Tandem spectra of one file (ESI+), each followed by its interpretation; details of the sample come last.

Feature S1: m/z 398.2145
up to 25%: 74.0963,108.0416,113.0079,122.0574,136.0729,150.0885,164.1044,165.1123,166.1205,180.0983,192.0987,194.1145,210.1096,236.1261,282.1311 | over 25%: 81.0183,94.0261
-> Composition C18H33NNaO7+; not identified further. This ion alone may not settle the call. Estimated probability 0.90. Observed at 813 s.
Annotated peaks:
- 74.0963 C4H12N+
- 81.0183 CH5O4+
- 94.0261 C3H5NNaO+
- 108.0416 C4H7NNaO+
- 113.0079 CH5O6+
- 122.0574 C5H9NNaO+
- 136.0729 C6H11NNaO+
- 150.0885 C7H13NNaO+
- 164.1044 C8H15NNaO+
- 165.1123 C7H17O4+
- 180.0983 C8H15NNaO2+
- 192.0987 C9H15NNaO2+
- 194.1145 C9H17NNaO2+
- 210.1096 C9H17NNaO3+
- 236.1261 C11H19NNaO3+
- 282.1311 C12H21NNaO5+

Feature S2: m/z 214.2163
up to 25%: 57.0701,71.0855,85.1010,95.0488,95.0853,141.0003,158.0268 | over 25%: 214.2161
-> Composition C13H28NO+; not identified further. Estimated probability 1.00. Observed at 670 s.
Annotated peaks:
- 57.0701 C4H9+
- 71.0855 C5H11+
- 85.1010 C6H13+
- 214.2161 precursor

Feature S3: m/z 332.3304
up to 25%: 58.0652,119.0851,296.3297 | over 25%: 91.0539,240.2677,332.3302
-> Composition C23H42N+; not identified further. Likely class: Benzene and substituted derivatives. Estimated probability 1.00. Observed at 653 s.
Annotated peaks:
- 58.0652 C3H8N+
- 91.0539 C7H7+
- 119.0851 C9H11+
- 240.2677 C16H34N+
- 332.3302 precursor

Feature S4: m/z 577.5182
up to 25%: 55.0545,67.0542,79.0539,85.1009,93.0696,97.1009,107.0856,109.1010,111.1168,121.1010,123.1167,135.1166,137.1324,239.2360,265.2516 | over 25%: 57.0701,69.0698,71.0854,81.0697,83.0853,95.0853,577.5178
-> Composition C37H69O4+; not identified further. Likely class: Glycerolipids. Estimated probability 1.00. Observed at 829 s.
Annotated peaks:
- 55.0545 C4H7+
- 57.0701 C4H9+
- 67.0542 C5H7+
- 69.0698 C5H9+
- 71.0854 C5H11+
- 79.0539 C6H7+
- 81.0697 C6H9+
- 83.0853 C6H11+
- 85.1009 C6H13+
- 93.0696 C7H9+
- 95.0853 C7H11+
- 97.1009 C7H13+
- 107.0856 C8H11+
- 109.1010 C8H13+
- 111.1168 C8H15+
- 121.1010 C9H13+
- 123.1167 C9H15+
- 135.1166 C10H15+
- 137.1324 C10H17+
- 239.2360 C16H31O+
- 265.2516 C18H33O+
- 577.5178 precursor

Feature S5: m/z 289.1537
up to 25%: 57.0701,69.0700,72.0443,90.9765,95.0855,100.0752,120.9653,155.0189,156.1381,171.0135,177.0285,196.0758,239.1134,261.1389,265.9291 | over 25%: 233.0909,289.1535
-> Likely formula C12H27O4P ([M+Na]+, ion C12H27NaO4P+). Likely class: Organic phosphoric acids and derivatives. Estimated probability 0.99. Observed at 630 s.
Annotated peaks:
- 57.0701 C4H9+
- 95.0855 C7H11+
- 177.0285 C4H11NaO4P+
- 233.0909 C8H19NaO4P+
- 289.1535 precursor
Ranked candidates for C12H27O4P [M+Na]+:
- Triisobutyl phosphate, CC(C)COP(=O)(OCC(C)C)OCC(C)C: 0.15
- Tributyl phosphate, CCCCOP(=O)(OCCCC)OCCCC: 0.08
- something else: 0.77

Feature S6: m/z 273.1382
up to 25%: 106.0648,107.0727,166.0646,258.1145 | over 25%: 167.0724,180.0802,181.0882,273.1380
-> Best ion formula, uncertain: C19H17N2+. Estimated probability 0.66. Observed at 644 s.
Annotated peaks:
- 106.0648 C7H8N+
- 166.0646 C12H8N+
- 167.0724 C12H9N+•
- 180.0802 C13H10N+
- 181.0882 C13H11N+•
- 273.1380 precursor
Ranked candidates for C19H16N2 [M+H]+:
- N-methyl-N-phenylcarbazol-9-amine, CN(c1ccccc1)n1c2ccccc2c2ccccc21: 0.44
- something else: 0.56

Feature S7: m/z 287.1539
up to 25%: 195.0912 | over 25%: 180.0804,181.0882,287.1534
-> Likely formula C20H18N2 ([M+H]+, ion C20H19N2+). Estimated probability 0.72. Observed at 667 s.
Annotated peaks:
- 180.0804 C13H10N+
- 181.0882 C13H11N+•
- 195.0912 C13H11N2+
- 287.1534 precursor

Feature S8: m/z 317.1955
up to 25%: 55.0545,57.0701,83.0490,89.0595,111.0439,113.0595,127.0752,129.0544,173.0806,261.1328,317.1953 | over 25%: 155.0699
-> Best ion formula, uncertain: C16H29O6+. Estimated probability 0.81. Observed at 637 s.
Annotated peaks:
- 55.0545 C4H7+
- 83.0490 C5H7O+
- 89.0595 C4H9O2+
- 111.0439 C6H7O2+
- 113.0595 C6H9O2+
- 127.0752 C7H11O2+
- 155.0699 C8H11O3+
- 173.0806 C8H13O4+
- 261.1328 C12H21O6+
- 317.1953 precursor

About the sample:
Method: laboratory 16
Run type: pooled QC
Project: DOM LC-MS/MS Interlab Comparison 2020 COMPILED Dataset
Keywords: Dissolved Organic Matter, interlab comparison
